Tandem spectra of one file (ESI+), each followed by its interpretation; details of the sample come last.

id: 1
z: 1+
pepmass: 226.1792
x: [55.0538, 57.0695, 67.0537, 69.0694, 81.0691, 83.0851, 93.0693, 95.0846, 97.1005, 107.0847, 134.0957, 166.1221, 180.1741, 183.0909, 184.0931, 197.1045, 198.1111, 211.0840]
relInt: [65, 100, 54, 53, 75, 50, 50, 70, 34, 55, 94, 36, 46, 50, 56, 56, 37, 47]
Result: Composition C13H24NO2+; not identified further. Retention 751 s.
Peaks: 55.0538: C4H7+ loss of C9H17NO2; 57.0695: C4H9+ loss of C9H15NO2; 67.0537: C5H7+ loss of C8H17NO2; 69.0694: C5H9+ loss of C8H15NO2; 81.0691: C6H9+ loss of C7H15NO2; 83.0851: C6H11+ loss of C7H13NO2; 93.0693: C7H9+ loss of C6H15NO2; 95.0846: C7H11+ loss of C6H13NO2; 97.1005: C7H13+ loss of C6H11NO2; 107.0847: C8H11+ loss of C5H13NO2; 166.1221: C10H16NO+ loss of C3H8O; 180.1741: C12H22N+ loss of CH2O2

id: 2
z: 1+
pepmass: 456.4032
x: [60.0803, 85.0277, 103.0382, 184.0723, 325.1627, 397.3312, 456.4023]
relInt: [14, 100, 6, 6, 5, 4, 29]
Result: Composition C27H54NO4+; not identified further. Likely class: Fatty Acyls. Retention 751 s.
Peaks: 60.0803: C3H10N+; 85.0277: C4H5O2+; 103.0382: C4H7O3+; 456.4023: C27H54NO4+ (precursor)

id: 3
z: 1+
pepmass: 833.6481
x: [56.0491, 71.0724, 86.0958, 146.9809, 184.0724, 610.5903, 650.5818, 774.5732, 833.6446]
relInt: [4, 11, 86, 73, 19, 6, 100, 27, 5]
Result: Ion C47H91N2NaO6P+, likely [M+Na]+ of C47H91N2O6P; structure open. Likely class: Sphingolipids. Retention 751 s.
Peaks: 56.0491: C3H6N+; 86.0958: C5H12N+; 146.9809: C2H5NaO4P+; 774.5732: C44H82NNaO6P+ loss of C3H9N; 833.6446: C47H91N2NaO6P+ (precursor)

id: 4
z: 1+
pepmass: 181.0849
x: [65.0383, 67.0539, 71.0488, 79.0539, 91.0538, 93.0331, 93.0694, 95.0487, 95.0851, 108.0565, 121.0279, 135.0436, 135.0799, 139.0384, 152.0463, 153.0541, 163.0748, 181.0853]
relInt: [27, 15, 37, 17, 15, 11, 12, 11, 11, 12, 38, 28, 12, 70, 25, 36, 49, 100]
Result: Composition C10H13O3+; not identified further. Retention 751 s.
Peaks: 65.0383: C5H5+ loss of C5H8O3; 67.0539: C5H7+ loss of C5H6O3; 71.0488: C4H7O+ loss of C6H6O2; 79.0539: C6H7+ loss of C4H6O3; 91.0538: C7H7+ loss of C3H6O3; 93.0331: C6H5O+ loss of C4H8O2; 93.0694: C7H9+ loss of C3H4O3; 95.0487: C6H7O+ loss of C4H6O2; 95.0851: C7H11+ loss of C3H2O3; 108.0565: C7H8O+•; 121.0279: C7H5O2+ loss of C3H8O; 135.0436: C8H7O2+ loss of C2H6O; 135.0799: C9H11O+ loss of CH2O2; 139.0384: C7H7O3+ loss of C3H6; 152.0463: C8H8O3+•; 153.0541: C8H9O3+ loss of C2H4; 163.0748: C10H11O2+ loss of H2O; 181.0853: C10H13O3+ (precursor)

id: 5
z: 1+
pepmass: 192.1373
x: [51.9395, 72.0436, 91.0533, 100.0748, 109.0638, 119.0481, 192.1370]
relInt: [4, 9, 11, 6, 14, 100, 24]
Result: Composition C12H18NO+; not identified further. Likely class: Benzene and substituted derivatives. Retention 752 s.
Peaks: 72.0436: C3H6NO+ loss of C9H12; 91.0533: C7H7+ loss of C5H11NO; 100.0748: C5H10NO+ loss of C7H8; 109.0638: C7H9O+ loss of C5H9N; 119.0481: C8H7O+ loss of C4H11N; 192.1370: C12H18NO+ (precursor)

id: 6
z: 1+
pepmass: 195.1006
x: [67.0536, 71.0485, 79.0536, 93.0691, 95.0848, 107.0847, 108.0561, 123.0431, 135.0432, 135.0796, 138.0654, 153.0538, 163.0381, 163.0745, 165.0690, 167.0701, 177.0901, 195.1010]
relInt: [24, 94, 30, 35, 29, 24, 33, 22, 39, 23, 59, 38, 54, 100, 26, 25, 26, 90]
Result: Composition C11H15O3+; not identified further. Retention 753 s.
Peaks: 67.0536: C5H7+ loss of C6H8O3; 71.0485: C4H7O+ loss of C7H8O2; 79.0536: C6H7+ loss of C5H8O3; 93.0691: C7H9+ loss of C4H6O3; 95.0848: C7H11+ loss of C4H4O3; 107.0847: C8H11+ loss of C3H4O3; 108.0561: C7H8O+•; 123.0431: C7H7O2+ loss of C4H8O; 135.0432: C8H7O2+ loss of C3H8O; 135.0796: C9H11O+ loss of C2H4O2; 153.0538: C8H9O3+ loss of C3H6; 163.0745: C10H11O2+ loss of CH4O; 177.0901: C11H13O2+ loss of H2O; 195.1010: C11H15O3+ (precursor)

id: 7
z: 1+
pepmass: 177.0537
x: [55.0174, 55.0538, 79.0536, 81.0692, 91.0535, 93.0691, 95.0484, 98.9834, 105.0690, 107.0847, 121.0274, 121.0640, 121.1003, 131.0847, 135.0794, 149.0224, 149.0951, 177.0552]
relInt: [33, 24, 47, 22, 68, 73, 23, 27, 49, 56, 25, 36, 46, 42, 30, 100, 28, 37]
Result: Composition C10H9O3+; not identified further. Retention 753 s.
Peaks: 55.0174: C3H3O+ loss of C7H6O2; 79.0536: C6H7+ loss of C4H2O3; 91.0535: C7H7+ loss of C3H2O3; 93.0691: C7H9+ loss of C3O3; 95.0484: C6H7O+ loss of C4H2O2; 105.0690: C8H9+ loss of C2O3; 121.0274: C7H5O2+ loss of C3H4O; 121.0640: C8H9O+ loss of C2O2; 149.0224: C8H5O3+ loss of C2H4; 177.0552: C10H9O3+ (precursor)

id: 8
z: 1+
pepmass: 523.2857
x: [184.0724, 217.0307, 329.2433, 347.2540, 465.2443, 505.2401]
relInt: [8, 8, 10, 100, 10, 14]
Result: Ion C26H44NaO9+, likely [M+Na]+ of C26H44O9; structure open. Retention 754 s.
Peaks: 217.0307: C6H10NaO7+; 329.2433: C20H34NaO2+ loss of C6H10O7; 347.2540: C20H36NaO3+ loss of C6H8O6

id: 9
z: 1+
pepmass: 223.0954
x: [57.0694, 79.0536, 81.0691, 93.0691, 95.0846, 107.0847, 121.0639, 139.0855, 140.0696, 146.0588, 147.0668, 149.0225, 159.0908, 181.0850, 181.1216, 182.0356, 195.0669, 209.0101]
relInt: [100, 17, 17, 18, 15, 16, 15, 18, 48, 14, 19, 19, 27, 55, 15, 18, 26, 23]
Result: Composition C12H15O4+; not identified further. Retention 754 s.
Peaks: 57.0694: C4H9+ loss of C8H6O4; 79.0536: C6H7+ loss of C6H8O4; 81.0691: C6H9+ loss of C6H6O4; 93.0691: C7H9+ loss of C5H6O4; 95.0846: C7H11+ loss of C5H4O4; 107.0847: C8H11+ loss of C4H4O4; 121.0639: C8H9O+ loss of C4H6O3; 149.0225: C8H5O3+ loss of C4H10O; 181.0850: C10H13O3+ loss of C2H2O

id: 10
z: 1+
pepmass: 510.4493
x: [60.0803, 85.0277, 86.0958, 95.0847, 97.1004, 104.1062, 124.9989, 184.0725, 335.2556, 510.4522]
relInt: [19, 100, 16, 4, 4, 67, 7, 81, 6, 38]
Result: Lipid: CAR 24:1 (C31H59NO4, [M+H]+). Retention 755 s.
Peaks: 60.0803: C3H10N+; 85.0277: C4H5O2+; 86.0958: C5H12N+; 95.0847: C7H11+; 97.1004: C7H13+; 104.1062: C5H14NO+; 184.0725: C9H12O4+•; 510.4522: C31H60NO4+ (precursor)

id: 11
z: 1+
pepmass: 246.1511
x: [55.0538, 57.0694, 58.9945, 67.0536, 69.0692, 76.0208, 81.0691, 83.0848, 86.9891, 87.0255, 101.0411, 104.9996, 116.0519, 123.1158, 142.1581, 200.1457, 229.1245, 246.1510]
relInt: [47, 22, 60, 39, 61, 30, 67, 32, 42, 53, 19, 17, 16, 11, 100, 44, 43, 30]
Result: Composition C12H24NO2S+; not identified further. Likely class: Carboxylic acids and derivatives. Retention 756 s.
Peaks: 55.0538: C4H7+ loss of C8H17NO2S; 57.0694: C4H9+ loss of C8H15NO2S; 58.9945: C2H3S+ loss of C10H21NO2; 67.0536: C5H7+ loss of C7H17NO2S; 69.0692: C5H9+ loss of C7H15NO2S; 76.0208: C2H6NS+ loss of C10H18O2; 81.0691: C6H9+ loss of C6H15NO2S; 83.0848: C6H11+ loss of C6H13NO2S; 86.9891: C3H3OS+ loss of C9H21NO; 87.0255: C4H7S+ loss of C8H17NO2; 101.0411: C5H9S+ loss of C7H15NO2; 104.9996: C3H5O2S+ loss of C9H19N; 116.0519: C5H10NS+ loss of C7H14O2; 123.1158: C9H15+ loss of C3H9NO2S; 142.1581: C9H20N+ loss of C3H4O2S; 200.1457: C11H22NS+ loss of CH2O2; 229.1245: C12H21O2S+ loss of NH3; 246.1510: C12H24NO2S+ (precursor)

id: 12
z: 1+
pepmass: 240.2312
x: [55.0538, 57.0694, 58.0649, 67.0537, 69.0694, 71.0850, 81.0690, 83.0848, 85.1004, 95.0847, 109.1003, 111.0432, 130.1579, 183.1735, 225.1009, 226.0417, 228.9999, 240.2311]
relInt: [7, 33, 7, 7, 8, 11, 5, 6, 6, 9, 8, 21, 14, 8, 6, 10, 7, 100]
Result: Composition C15H30NO+; not identified further. Retention 757 s.
Peaks: 55.0538: C4H7+ loss of C11H23NO; 57.0694: C4H9+ loss of C11H21NO; 58.0649: C3H8N+ loss of C12H22O; 67.0537: C5H7+ loss of C10H23NO; 69.0694: C5H9+ loss of C10H21NO; 71.0850: C5H11+ loss of C10H19NO; 81.0690: C6H9+ loss of C9H21NO; 83.0848: C6H11+ loss of C9H19NO; 85.1004: C6H13+ loss of C9H17NO; 95.0847: C7H11+ loss of C8H19NO; 109.1003: C8H13+ loss of C7H17NO; 130.1579: C8H20N+ loss of C7H10O; 183.1735: C12H23O+ loss of C3H7N; 240.2311: C15H30NO+ (precursor)

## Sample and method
Sample origin: Homo sapiens
Instrument: Orbitrap Fusion Lumos
This injection: method: C18 HSS T3, positive mode; extract: cold ethanol protein precipitation; material: plasma (NIST RM 8231 suite); group: suite 1 material A
Dataset: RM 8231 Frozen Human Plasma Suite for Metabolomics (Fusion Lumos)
